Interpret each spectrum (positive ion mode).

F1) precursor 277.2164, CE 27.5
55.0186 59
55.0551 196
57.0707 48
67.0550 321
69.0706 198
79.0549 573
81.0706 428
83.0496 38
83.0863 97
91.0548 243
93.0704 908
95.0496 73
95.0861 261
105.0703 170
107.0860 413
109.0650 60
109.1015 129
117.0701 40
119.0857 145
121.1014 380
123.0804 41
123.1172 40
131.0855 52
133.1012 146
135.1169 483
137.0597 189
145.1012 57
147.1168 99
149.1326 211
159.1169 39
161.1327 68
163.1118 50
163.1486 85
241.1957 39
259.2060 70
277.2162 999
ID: The ion is C18H29O2+. Class: Fatty Acyls.
Peak formulas, by exact mass: 55.0186 C3H3O+; 55.0551 C4H7+; 57.0707 C4H9+; 67.0550 C5H7+; 69.0706 C5H9+; 79.0549 C6H7+ loss of C12H22O2; 81.0706 C6H9+ loss of C12H20O2; 83.0496 C5H7O+ loss of C13H22O; 83.0863 C6H11+ loss of C12H18O2; 91.0548 C7H7+ loss of C11H22O2; 93.0704 C7H9+ loss of C11H20O2; 95.0496 C6H7O+ loss of C12H22O; 95.0861 C7H11+ loss of C11H18O2; 105.0703 C8H9+ loss of C10H20O2; 107.0860 C8H11+ loss of C10H18O2; 109.0650 C7H9O+ loss of C11H20O; 109.1015 C8H13+ loss of C10H16O2; 117.0701 C9H9+ loss of C9H20O2; 119.0857 C9H11+ loss of C9H18O2; 121.1014 C9H13+ loss of C9H16O2; 123.0804 C8H11O+ loss of C10H18O; 123.1172 C9H15+ loss of C9H14O2; 131.0855 C10H11+ loss of C8H18O2; 133.1012 C10H13+ loss of C8H16O2; 135.1169 C10H15+ loss of C8H14O2; 137.0597 C8H9O2+ loss of C10H20; 145.1012 C11H13+ loss of C7H16O2; 147.1168 C11H15+ loss of C7H14O2; 149.1326 C11H17+ loss of C7H12O2; 159.1169 C12H15+ loss of C6H14O2; 161.1327 C12H17+ loss of C6H12O2; 163.1118 C11H15O+ loss of C7H14O; 163.1486 C12H19+ loss of C6H10O2; 241.1957 C18H25+ loss of 2 H2O; 259.2060 C18H27O+ loss of H2O; 277.2162 C18H29O2+ precursor

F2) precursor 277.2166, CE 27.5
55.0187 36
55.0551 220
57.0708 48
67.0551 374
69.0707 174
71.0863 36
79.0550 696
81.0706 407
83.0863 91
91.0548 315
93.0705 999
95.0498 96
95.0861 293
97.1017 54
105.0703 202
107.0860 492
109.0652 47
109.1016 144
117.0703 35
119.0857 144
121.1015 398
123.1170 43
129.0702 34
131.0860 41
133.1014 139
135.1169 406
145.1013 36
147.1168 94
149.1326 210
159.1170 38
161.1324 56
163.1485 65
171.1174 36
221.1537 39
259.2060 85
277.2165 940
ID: The ion is C18H29O2+.
Peak formulas, by exact mass: 55.0551 C4H7+; 57.0708 C4H9+; 67.0551 C5H7+; 69.0707 C5H9+; 79.0550 C6H7+ loss of C12H22O2; 81.0706 C6H9+ loss of C12H20O2; 83.0863 C6H11+ loss of C12H18O2; 91.0548 C7H7+ loss of C11H22O2; 93.0705 C7H9+ loss of C11H20O2; 95.0498 C6H7O+ loss of C12H22O; 95.0861 C7H11+ loss of C11H18O2; 97.1017 C7H13+ loss of C11H16O2; 105.0703 C8H9+ loss of C10H20O2; 107.0860 C8H11+ loss of C10H18O2; 109.0652 C7H9O+ loss of C11H20O; 109.1016 C8H13+ loss of C10H16O2; 119.0857 C9H11+ loss of C9H18O2; 121.1015 C9H13+ loss of C9H16O2; 123.1170 C9H15+ loss of C9H14O2; 131.0860 C10H11+ loss of C8H18O2; 133.1014 C10H13+ loss of C8H16O2; 135.1169 C10H15+ loss of C8H14O2; 147.1168 C11H15+ loss of C7H14O2; 149.1326 C11H17+ loss of C7H12O2; 161.1324 C12H17+ loss of C6H12O2; 163.1485 C12H19+ loss of C6H10O2; 259.2060 C18H27O+ loss of H2O; 277.2165 C18H29O2+ precursor

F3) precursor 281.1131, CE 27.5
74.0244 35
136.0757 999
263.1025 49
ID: Ion C13H17N2O5+, likely [M+H]+ of C13H16N2O5; structure open. Class: Carboxylic acids and derivatives.
Peak formulas, by exact mass: 136.0757 C8H10NO+ loss of C5H7NO4; 263.1025 C13H15N2O4+ loss of H2O

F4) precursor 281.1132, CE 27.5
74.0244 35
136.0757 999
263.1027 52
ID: Ion C13H17N2O5+, likely [M+H]+ of C13H16N2O5; structure open. Class: Carboxylic acids and derivatives.
Peak formulas, by exact mass: 136.0757 C8H10NO+ loss of C5H7NO4; 263.1027 C13H15N2O4+ loss of H2O

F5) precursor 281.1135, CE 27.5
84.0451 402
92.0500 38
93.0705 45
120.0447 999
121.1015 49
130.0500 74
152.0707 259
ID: Ion C13H17N2O5+, likely [M+H]+ of C13H16N2O5; structure open. Class: Carboxylic acids and derivatives.
Chance of each structure for C13H16N2O5 [M+H]+: COC(=O)c1ccccc1NC(=O)CCC(N)C(=O)O (in silico), p=24%; not listed, p=76%
Peak formulas, by exact mass: 84.0451 C4H6NO+ loss of C9H11NO4; 93.0705 C7H9+ loss of C6H8N2O5; 120.0447 C7H6NO+ loss of C6H11NO4; 121.1015 C9H13+ loss of C4H4N2O5; 130.0500 C5H8NO3+ loss of C8H9NO2; 152.0707 C8H10NO2+ loss of C5H7NO3

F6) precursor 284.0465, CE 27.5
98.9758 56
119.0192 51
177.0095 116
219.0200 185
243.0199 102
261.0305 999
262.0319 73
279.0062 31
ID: No annotation.

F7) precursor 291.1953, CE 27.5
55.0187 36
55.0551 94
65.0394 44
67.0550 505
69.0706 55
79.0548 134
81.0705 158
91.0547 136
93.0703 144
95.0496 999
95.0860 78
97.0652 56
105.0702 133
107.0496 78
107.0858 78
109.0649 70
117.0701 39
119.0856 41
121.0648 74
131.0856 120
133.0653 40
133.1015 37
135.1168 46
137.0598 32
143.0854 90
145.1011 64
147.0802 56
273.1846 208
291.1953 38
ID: The ion is C18H27O3+.
Peak formulas, by exact mass: 55.0551 C4H7+; 65.0394 C5H5+; 67.0550 C5H7+; 69.0706 C5H9+; 79.0548 C6H7+; 81.0705 C6H9+; 91.0547 C7H7+; 93.0703 C7H9+ loss of C11H18O3; 95.0496 C6H7O+ loss of C12H20O2; 95.0860 C7H11+ loss of C11H16O3; 97.0652 C6H9O+ loss of C12H18O2; 105.0702 C8H9+ loss of C10H18O3; 107.0496 C7H7O+ loss of C11H20O2; 107.0858 C8H11+ loss of C10H16O3; 109.0649 C7H9O+ loss of C11H18O2; 119.0856 C9H11+ loss of C9H16O3; 121.0648 C8H9O+ loss of C10H18O2; 131.0856 C10H11+ loss of C8H16O3; 133.0653 C9H9O+ loss of C9H18O2; 135.1168 C10H15+ loss of C8H12O3; 143.0854 C11H11+ loss of C7H16O3; 145.1011 C11H13+ loss of C7H14O3; 147.0802 C10H11O+ loss of C8H16O2; 273.1846 C18H25O2+ loss of H2O; 291.1953 C18H27O3+ precursor

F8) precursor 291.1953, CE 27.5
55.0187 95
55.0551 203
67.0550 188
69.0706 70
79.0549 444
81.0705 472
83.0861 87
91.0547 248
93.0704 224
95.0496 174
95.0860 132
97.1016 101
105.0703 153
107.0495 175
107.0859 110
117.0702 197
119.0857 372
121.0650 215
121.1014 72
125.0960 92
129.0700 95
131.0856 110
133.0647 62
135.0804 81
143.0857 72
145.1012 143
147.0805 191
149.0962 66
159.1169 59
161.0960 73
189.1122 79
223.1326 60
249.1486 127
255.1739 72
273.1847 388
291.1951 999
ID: The ion is C18H27O3+.
Peak formulas, by exact mass: 55.0187 C3H3O+; 55.0551 C4H7+; 67.0550 C5H7+; 69.0706 C5H9+; 79.0549 C6H7+; 81.0705 C6H9+; 83.0861 C6H11+; 91.0547 C7H7+; 93.0704 C7H9+ loss of C11H18O3; 95.0496 C6H7O+ loss of C12H20O2; 95.0860 C7H11+ loss of C11H16O3; 97.1016 C7H13+ loss of C11H14O3; 105.0703 C8H9+ loss of C10H18O3; 107.0495 C7H7O+ loss of C11H20O2; 107.0859 C8H11+ loss of C10H16O3; 117.0702 C9H9+ loss of C9H18O3; 119.0857 C9H11+ loss of C9H16O3; 121.0650 C8H9O+ loss of C10H18O2; 121.1014 C9H13+ loss of C9H14O3; 125.0960 C8H13O+ loss of C10H14O2; 129.0700 C10H9+ loss of C8H18O3; 131.0856 C10H11+ loss of C8H16O3; 133.0647 C9H9O+ loss of C9H18O2; 135.0804 C9H11O+ loss of C9H16O2; 143.0857 C11H11+ loss of C7H16O3; 145.1012 C11H13+ loss of C7H14O3; 147.0805 C10H11O+ loss of C8H16O2; 149.0962 C10H13O+ loss of C8H14O2; 159.1169 C12H15+ loss of C6H12O3; 161.0960 C11H13O+ loss of C7H14O2; 223.1326 C13H19O3+ loss of C5H8; 249.1486 C15H21O3+ loss of C3H6; 255.1739 C18H23O+ loss of 2 H2O; 273.1847 C18H25O2+ loss of H2O; 291.1951 C18H27O3+ precursor

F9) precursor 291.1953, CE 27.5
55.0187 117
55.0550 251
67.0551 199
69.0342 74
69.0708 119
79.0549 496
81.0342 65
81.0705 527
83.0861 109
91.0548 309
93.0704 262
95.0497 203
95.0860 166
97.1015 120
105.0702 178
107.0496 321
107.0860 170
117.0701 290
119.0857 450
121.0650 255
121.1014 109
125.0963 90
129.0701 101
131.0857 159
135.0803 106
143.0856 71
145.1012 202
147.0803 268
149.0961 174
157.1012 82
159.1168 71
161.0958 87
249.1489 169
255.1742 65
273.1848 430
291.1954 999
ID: The ion is C18H27O3+.
Peak formulas, by exact mass: 55.0187 C3H3O+; 55.0550 C4H7+; 67.0551 C5H7+; 69.0342 C4H5O+; 69.0708 C5H9+; 79.0549 C6H7+; 81.0342 C5H5O+; 81.0705 C6H9+; 83.0861 C6H11+; 91.0548 C7H7+; 93.0704 C7H9+ loss of C11H18O3; 95.0497 C6H7O+ loss of C12H20O2; 95.0860 C7H11+ loss of C11H16O3; 97.1015 C7H13+ loss of C11H14O3; 105.0702 C8H9+ loss of C10H18O3; 107.0496 C7H7O+ loss of C11H20O2; 107.0860 C8H11+ loss of C10H16O3; 117.0701 C9H9+ loss of C9H18O3; 119.0857 C9H11+ loss of C9H16O3; 121.0650 C8H9O+ loss of C10H18O2; 121.1014 C9H13+ loss of C9H14O3; 125.0963 C8H13O+ loss of C10H14O2; 129.0701 C10H9+ loss of C8H18O3; 131.0857 C10H11+ loss of C8H16O3; 135.0803 C9H11O+ loss of C9H16O2; 143.0856 C11H11+ loss of C7H16O3; 145.1012 C11H13+ loss of C7H14O3; 147.0803 C10H11O+ loss of C8H16O2; 149.0961 C10H13O+ loss of C8H14O2; 157.1012 C12H13+ loss of C6H14O3; 159.1168 C12H15+ loss of C6H12O3; 161.0958 C11H13O+ loss of C7H14O2; 249.1489 C15H21O3+ loss of C3H6; 255.1742 C18H23O+ loss of 2 H2O; 273.1848 C18H25O2+ loss of H2O; 291.1954 C18H27O3+ precursor

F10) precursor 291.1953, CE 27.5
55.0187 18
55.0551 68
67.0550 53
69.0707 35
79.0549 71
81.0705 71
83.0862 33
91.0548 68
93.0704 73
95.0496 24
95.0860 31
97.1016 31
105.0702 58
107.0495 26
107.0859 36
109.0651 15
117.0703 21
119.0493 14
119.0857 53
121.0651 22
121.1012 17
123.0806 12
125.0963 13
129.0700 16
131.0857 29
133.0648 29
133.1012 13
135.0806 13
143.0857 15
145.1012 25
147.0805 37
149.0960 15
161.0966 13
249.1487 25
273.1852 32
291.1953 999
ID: The ion is C18H27O3+.
Peak formulas, by exact mass: 55.0187 C3H3O+; 55.0551 C4H7+; 67.0550 C5H7+; 69.0707 C5H9+; 79.0549 C6H7+; 81.0705 C6H9+; 83.0862 C6H11+; 91.0548 C7H7+; 93.0704 C7H9+ loss of C11H18O3; 95.0496 C6H7O+ loss of C12H20O2; 95.0860 C7H11+ loss of C11H16O3; 97.1016 C7H13+ loss of C11H14O3; 105.0702 C8H9+ loss of C10H18O3; 107.0495 C7H7O+ loss of C11H20O2; 107.0859 C8H11+ loss of C10H16O3; 109.0651 C7H9O+ loss of C11H18O2; 117.0703 C9H9+ loss of C9H18O3; 119.0493 C8H7O+ loss of C10H20O2; 119.0857 C9H11+ loss of C9H16O3; 121.0651 C8H9O+ loss of C10H18O2; 121.1012 C9H13+ loss of C9H14O3; 123.0806 C8H11O+ loss of C10H16O2; 125.0963 C8H13O+ loss of C10H14O2; 129.0700 C10H9+ loss of C8H18O3; 131.0857 C10H11+ loss of C8H16O3; 133.0648 C9H9O+ loss of C9H18O2; 133.1012 C10H13+ loss of C8H14O3; 135.0806 C9H11O+ loss of C9H16O2; 143.0857 C11H11+ loss of C7H16O3; 145.1012 C11H13+ loss of C7H14O3; 147.0805 C10H11O+ loss of C8H16O2; 149.0960 C10H13O+ loss of C8H14O2; 161.0966 C11H13O+ loss of C7H14O2; 249.1487 C15H21O3+ loss of C3H6; 273.1852 C18H25O2+ loss of H2O; 291.1953 C18H27O3+ precursor

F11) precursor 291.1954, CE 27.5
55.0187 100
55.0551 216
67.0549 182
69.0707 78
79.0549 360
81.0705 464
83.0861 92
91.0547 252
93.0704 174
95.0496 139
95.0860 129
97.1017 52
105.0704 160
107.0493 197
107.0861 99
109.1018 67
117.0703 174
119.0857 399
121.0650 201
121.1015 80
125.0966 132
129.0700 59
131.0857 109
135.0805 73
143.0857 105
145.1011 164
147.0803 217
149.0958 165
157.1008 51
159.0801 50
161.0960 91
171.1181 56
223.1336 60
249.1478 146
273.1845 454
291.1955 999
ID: The ion is C18H27O3+.
Peak formulas, by exact mass: 55.0187 C3H3O+; 55.0551 C4H7+; 67.0549 C5H7+; 69.0707 C5H9+; 79.0549 C6H7+; 81.0705 C6H9+; 83.0861 C6H11+; 91.0547 C7H7+; 93.0704 C7H9+ loss of C11H18O3; 95.0496 C6H7O+ loss of C12H20O2; 95.0860 C7H11+ loss of C11H16O3; 97.1017 C7H13+ loss of C11H14O3; 105.0704 C8H9+ loss of C10H18O3; 107.0493 C7H7O+ loss of C11H20O2; 107.0861 C8H11+ loss of C10H16O3; 109.1018 C8H13+ loss of C10H14O3; 117.0703 C9H9+ loss of C9H18O3; 119.0857 C9H11+ loss of C9H16O3; 121.0650 C8H9O+ loss of C10H18O2; 121.1015 C9H13+ loss of C9H14O3; 125.0966 C8H13O+ loss of C10H14O2; 129.0700 C10H9+ loss of C8H18O3; 131.0857 C10H11+ loss of C8H16O3; 135.0805 C9H11O+ loss of C9H16O2; 143.0857 C11H11+ loss of C7H16O3; 145.1011 C11H13+ loss of C7H14O3; 147.0803 C10H11O+ loss of C8H16O2; 149.0958 C10H13O+ loss of C8H14O2; 157.1008 C12H13+ loss of C6H14O3; 159.0801 C11H11O+ loss of C7H16O2; 161.0960 C11H13O+ loss of C7H14O2; 223.1336 C13H19O3+ loss of C5H8; 273.1845 C18H25O2+ loss of H2O; 291.1955 C18H27O3+ precursor

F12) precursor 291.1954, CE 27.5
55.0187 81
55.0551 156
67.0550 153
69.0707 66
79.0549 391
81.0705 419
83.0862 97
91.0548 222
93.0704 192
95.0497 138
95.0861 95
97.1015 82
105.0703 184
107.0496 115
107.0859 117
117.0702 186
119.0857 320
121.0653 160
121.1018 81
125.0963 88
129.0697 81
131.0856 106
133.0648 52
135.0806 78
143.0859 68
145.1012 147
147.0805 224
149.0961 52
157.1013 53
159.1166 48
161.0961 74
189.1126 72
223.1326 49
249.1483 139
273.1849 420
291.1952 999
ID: The ion is C18H27O3+.
Peak formulas, by exact mass: 55.0187 C3H3O+; 55.0551 C4H7+; 67.0550 C5H7+; 69.0707 C5H9+; 79.0549 C6H7+; 81.0705 C6H9+; 83.0862 C6H11+; 91.0548 C7H7+; 93.0704 C7H9+ loss of C11H18O3; 95.0497 C6H7O+ loss of C12H20O2; 95.0861 C7H11+ loss of C11H16O3; 97.1015 C7H13+ loss of C11H14O3; 105.0703 C8H9+ loss of C10H18O3; 107.0496 C7H7O+ loss of C11H20O2; 107.0859 C8H11+ loss of C10H16O3; 117.0702 C9H9+ loss of C9H18O3; 119.0857 C9H11+ loss of C9H16O3; 121.0653 C8H9O+ loss of C10H18O2; 121.1018 C9H13+ loss of C9H14O3; 125.0963 C8H13O+ loss of C10H14O2; 129.0697 C10H9+ loss of C8H18O3; 131.0856 C10H11+ loss of C8H16O3; 133.0648 C9H9O+ loss of C9H18O2; 135.0806 C9H11O+ loss of C9H16O2; 143.0859 C11H11+ loss of C7H16O3; 145.1012 C11H13+ loss of C7H14O3; 147.0805 C10H11O+ loss of C8H16O2; 149.0961 C10H13O+ loss of C8H14O2; 157.1013 C12H13+ loss of C6H14O3; 159.1166 C12H15+ loss of C6H12O3; 161.0961 C11H13O+ loss of C7H14O2; 223.1326 C13H19O3+ loss of C5H8; 249.1483 C15H21O3+ loss of C3H6; 273.1849 C18H25O2+ loss of H2O; 291.1952 C18H27O3+ precursor

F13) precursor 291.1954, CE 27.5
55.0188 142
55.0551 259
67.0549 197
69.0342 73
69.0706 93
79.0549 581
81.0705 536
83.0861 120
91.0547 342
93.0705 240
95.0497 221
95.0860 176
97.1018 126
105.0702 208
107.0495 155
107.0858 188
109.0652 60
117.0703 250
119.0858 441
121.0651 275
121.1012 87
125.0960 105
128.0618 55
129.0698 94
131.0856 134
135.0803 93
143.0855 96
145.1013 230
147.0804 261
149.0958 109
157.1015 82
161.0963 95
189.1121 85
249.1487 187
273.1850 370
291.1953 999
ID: The ion is C18H27O3+.
Peak formulas, by exact mass: 55.0188 C3H3O+; 55.0551 C4H7+; 67.0549 C5H7+; 69.0342 C4H5O+; 69.0706 C5H9+; 79.0549 C6H7+; 81.0705 C6H9+; 83.0861 C6H11+; 91.0547 C7H7+; 93.0705 C7H9+ loss of C11H18O3; 95.0497 C6H7O+ loss of C12H20O2; 95.0860 C7H11+ loss of C11H16O3; 97.1018 C7H13+ loss of C11H14O3; 105.0702 C8H9+ loss of C10H18O3; 107.0495 C7H7O+ loss of C11H20O2; 107.0858 C8H11+ loss of C10H16O3; 109.0652 C7H9O+ loss of C11H18O2; 117.0703 C9H9+ loss of C9H18O3; 119.0858 C9H11+ loss of C9H16O3; 121.0651 C8H9O+ loss of C10H18O2; 121.1012 C9H13+ loss of C9H14O3; 125.0960 C8H13O+ loss of C10H14O2; 129.0698 C10H9+ loss of C8H18O3; 131.0856 C10H11+ loss of C8H16O3; 135.0803 C9H11O+ loss of C9H16O2; 143.0855 C11H11+ loss of C7H16O3; 145.1013 C11H13+ loss of C7H14O3; 147.0804 C10H11O+ loss of C8H16O2; 149.0958 C10H13O+ loss of C8H14O2; 157.1015 C12H13+ loss of C6H14O3; 161.0963 C11H13O+ loss of C7H14O2; 249.1487 C15H21O3+ loss of C3H6; 273.1850 C18H25O2+ loss of H2O; 291.1953 C18H27O3+ precursor

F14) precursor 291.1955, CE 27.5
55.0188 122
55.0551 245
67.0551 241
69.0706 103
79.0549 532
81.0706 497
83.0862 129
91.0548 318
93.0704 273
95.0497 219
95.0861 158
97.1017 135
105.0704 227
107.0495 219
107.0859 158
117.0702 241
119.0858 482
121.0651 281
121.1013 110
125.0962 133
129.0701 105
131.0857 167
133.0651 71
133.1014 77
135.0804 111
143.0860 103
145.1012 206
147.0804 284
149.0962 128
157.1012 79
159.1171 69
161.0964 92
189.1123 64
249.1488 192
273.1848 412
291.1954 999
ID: The ion is C18H27O3+.
Peak formulas, by exact mass: 55.0188 C3H3O+; 55.0551 C4H7+; 67.0551 C5H7+; 69.0706 C5H9+; 79.0549 C6H7+; 81.0706 C6H9+; 83.0862 C6H11+; 91.0548 C7H7+; 93.0704 C7H9+ loss of C11H18O3; 95.0497 C6H7O+ loss of C12H20O2; 95.0861 C7H11+ loss of C11H16O3; 97.1017 C7H13+ loss of C11H14O3; 105.0704 C8H9+ loss of C10H18O3; 107.0495 C7H7O+ loss of C11H20O2; 107.0859 C8H11+ loss of C10H16O3; 117.0702 C9H9+ loss of C9H18O3; 119.0858 C9H11+ loss of C9H16O3; 121.0651 C8H9O+ loss of C10H18O2; 121.1013 C9H13+ loss of C9H14O3; 125.0962 C8H13O+ loss of C10H14O2; 129.0701 C10H9+ loss of C8H18O3; 131.0857 C10H11+ loss of C8H16O3; 133.0651 C9H9O+ loss of C9H18O2; 133.1014 C10H13+ loss of C8H14O3; 135.0804 C9H11O+ loss of C9H16O2; 143.0860 C11H11+ loss of C7H16O3; 145.1012 C11H13+ loss of C7H14O3; 147.0804 C10H11O+ loss of C8H16O2; 149.0962 C10H13O+ loss of C8H14O2; 157.1012 C12H13+ loss of C6H14O3; 159.1171 C12H15+ loss of C6H12O3; 161.0964 C11H13O+ loss of C7H14O2; 249.1488 C15H21O3+ loss of C3H6; 273.1848 C18H25O2+ loss of H2O; 291.1954 C18H27O3+ precursor

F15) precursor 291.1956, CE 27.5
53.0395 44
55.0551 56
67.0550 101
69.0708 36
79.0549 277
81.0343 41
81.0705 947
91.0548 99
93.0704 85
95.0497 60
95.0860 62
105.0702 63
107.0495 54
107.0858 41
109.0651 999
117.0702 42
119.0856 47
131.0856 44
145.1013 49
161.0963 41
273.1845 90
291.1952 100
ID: The ion is C18H27O3+.
Peak formulas, by exact mass: 53.0395 C4H5+; 55.0551 C4H7+; 67.0550 C5H7+; 79.0549 C6H7+; 81.0343 C5H5O+; 81.0705 C6H9+; 91.0548 C7H7+; 93.0704 C7H9+ loss of C11H18O3; 95.0497 C6H7O+ loss of C12H20O2; 95.0860 C7H11+ loss of C11H16O3; 105.0702 C8H9+ loss of C10H18O3; 107.0495 C7H7O+ loss of C11H20O2; 107.0858 C8H11+ loss of C10H16O3; 109.0651 C7H9O+ loss of C11H18O2; 117.0702 C9H9+ loss of C9H18O3; 119.0856 C9H11+ loss of C9H16O3; 131.0856 C10H11+ loss of C8H16O3; 145.1013 C11H13+ loss of C7H14O3; 161.0963 C11H13O+ loss of C7H14O2; 273.1845 C18H25O2+ loss of H2O; 291.1952 C18H27O3+ precursor

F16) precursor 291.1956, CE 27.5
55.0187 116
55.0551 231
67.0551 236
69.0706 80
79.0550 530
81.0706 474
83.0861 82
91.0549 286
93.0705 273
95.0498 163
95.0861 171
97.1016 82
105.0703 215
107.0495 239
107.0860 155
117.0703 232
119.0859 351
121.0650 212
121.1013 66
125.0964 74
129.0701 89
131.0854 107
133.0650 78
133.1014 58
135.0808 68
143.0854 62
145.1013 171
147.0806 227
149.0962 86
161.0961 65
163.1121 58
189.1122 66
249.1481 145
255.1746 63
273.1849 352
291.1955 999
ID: The ion is C18H27O3+.
Peak formulas, by exact mass: 55.0187 C3H3O+; 55.0551 C4H7+; 67.0551 C5H7+; 69.0706 C5H9+; 79.0550 C6H7+; 81.0706 C6H9+; 83.0861 C6H11+; 91.0549 C7H7+; 93.0705 C7H9+ loss of C11H18O3; 95.0498 C6H7O+ loss of C12H20O2; 95.0861 C7H11+ loss of C11H16O3; 97.1016 C7H13+ loss of C11H14O3; 105.0703 C8H9+ loss of C10H18O3; 107.0495 C7H7O+ loss of C11H20O2; 107.0860 C8H11+ loss of C10H16O3; 117.0703 C9H9+ loss of C9H18O3; 119.0859 C9H11+ loss of C9H16O3; 121.0650 C8H9O+ loss of C10H18O2; 121.1013 C9H13+ loss of C9H14O3; 125.0964 C8H13O+ loss of C10H14O2; 129.0701 C10H9+ loss of C8H18O3; 131.0854 C10H11+ loss of C8H16O3; 133.0650 C9H9O+ loss of C9H18O2; 133.1014 C10H13+ loss of C8H14O3; 135.0808 C9H11O+ loss of C9H16O2; 143.0854 C11H11+ loss of C7H16O3; 145.1013 C11H13+ loss of C7H14O3; 147.0806 C10H11O+ loss of C8H16O2; 149.0962 C10H13O+ loss of C8H14O2; 161.0961 C11H13O+ loss of C7H14O2; 163.1121 C11H15O+ loss of C7H12O2; 249.1481 C15H21O3+ loss of C3H6; 255.1746 C18H23O+ loss of 2 H2O; 273.1849 C18H25O2+ loss of H2O; 291.1955 C18H27O3+ precursor

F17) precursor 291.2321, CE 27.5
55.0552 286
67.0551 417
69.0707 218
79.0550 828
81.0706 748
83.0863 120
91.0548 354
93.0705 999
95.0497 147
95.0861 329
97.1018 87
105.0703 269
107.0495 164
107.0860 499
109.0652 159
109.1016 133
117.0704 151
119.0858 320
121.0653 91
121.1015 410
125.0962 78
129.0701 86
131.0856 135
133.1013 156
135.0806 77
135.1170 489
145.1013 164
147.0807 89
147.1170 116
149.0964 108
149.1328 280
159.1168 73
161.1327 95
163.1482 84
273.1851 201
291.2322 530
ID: The ion is C19H31O2+.
Peak formulas, by exact mass: 55.0552 C4H7+; 67.0551 C5H7+; 69.0707 C5H9+; 79.0550 C6H7+; 81.0706 C6H9+; 83.0863 C6H11+; 91.0548 C7H7+; 93.0705 C7H9+ loss of C12H22O2; 95.0497 C6H7O+ loss of C13H24O; 95.0861 C7H11+ loss of C12H20O2; 97.1018 C7H13+ loss of C12H18O2; 105.0703 C8H9+ loss of C11H22O2; 107.0495 C7H7O+ loss of C12H24O; 107.0860 C8H11+ loss of C11H20O2; 109.0652 C7H9O+ loss of C12H22O; 109.1016 C8H13+ loss of C11H18O2; 117.0704 C9H9+ loss of C10H22O2; 119.0858 C9H11+ loss of C10H20O2; 121.0653 C8H9O+ loss of C11H22O; 121.1015 C9H13+ loss of C10H18O2; 125.0962 C8H13O+ loss of C11H18O; 129.0701 C10H9+ loss of C9H22O2; 131.0856 C10H11+ loss of C9H20O2; 133.1013 C10H13+ loss of C9H18O2; 135.0806 C9H11O+ loss of C10H20O; 135.1170 C10H15+ loss of C9H16O2; 145.1013 C11H13+ loss of C8H18O2; 147.0807 C10H11O+ loss of C9H20O; 147.1170 C11H15+ loss of C8H16O2; 149.0964 C10H13O+ loss of C9H18O; 149.1328 C11H17+ loss of C8H14O2; 159.1168 C12H15+ loss of C7H16O2; 161.1327 C12H17+ loss of C7H14O2; 163.1482 C12H19+ loss of C7H12O2; 291.2322 C19H31O2+ precursor

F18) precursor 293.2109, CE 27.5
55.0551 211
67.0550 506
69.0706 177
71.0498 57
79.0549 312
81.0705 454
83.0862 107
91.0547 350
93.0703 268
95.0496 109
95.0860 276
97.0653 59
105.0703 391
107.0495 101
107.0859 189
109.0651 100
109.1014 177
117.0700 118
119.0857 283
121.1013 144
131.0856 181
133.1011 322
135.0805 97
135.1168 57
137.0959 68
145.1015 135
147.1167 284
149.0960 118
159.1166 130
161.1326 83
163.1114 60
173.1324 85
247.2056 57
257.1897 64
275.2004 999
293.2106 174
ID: The ion is C18H29O3+. Class: Fatty Acyls.
Peak formulas, by exact mass: 55.0551 C4H7+; 67.0550 C5H7+; 69.0706 C5H9+; 71.0498 C4H7O+; 79.0549 C6H7+; 81.0705 C6H9+; 83.0862 C6H11+; 91.0547 C7H7+; 93.0703 C7H9+; 95.0496 C6H7O+ loss of C12H22O2; 95.0860 C7H11+ loss of C11H18O3; 97.0653 C6H9O+ loss of C12H20O2; 105.0703 C8H9+ loss of C10H20O3; 107.0495 C7H7O+ loss of C11H22O2; 107.0859 C8H11+ loss of C10H18O3; 109.0651 C7H9O+ loss of C11H20O2; 109.1014 C8H13+ loss of C10H16O3; 117.0700 C9H9+ loss of C9H20O3; 119.0857 C9H11+ loss of C9H18O3; 121.1013 C9H13+ loss of C9H16O3; 131.0856 C10H11+ loss of C8H18O3; 133.1011 C10H13+ loss of C8H16O3; 135.0805 C9H11O+ loss of C9H18O2; 135.1168 C10H15+ loss of C8H14O3; 137.0959 C9H13O+ loss of C9H16O2; 145.1015 C11H13+ loss of C7H16O3; 147.1167 C11H15+ loss of C7H14O3; 149.0960 C10H13O+ loss of C8H16O2; 159.1166 C12H15+ loss of C6H14O3; 161.1326 C12H17+ loss of C6H12O3; 163.1114 C11H15O+ loss of C7H14O2; 173.1324 C13H17+ loss of C5H12O3; 247.2056 C17H27O+ loss of CH2O2; 257.1897 C18H25O+ loss of 2 H2O; 275.2004 C18H27O2+ loss of H2O; 293.2106 C18H29O3+ precursor

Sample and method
Source given for the study: Rostellularia procumbens
MS platform: Q Exactive
Project: Reference metabolome of Rostellularia procumbens, several tissues, redundant spectra removed
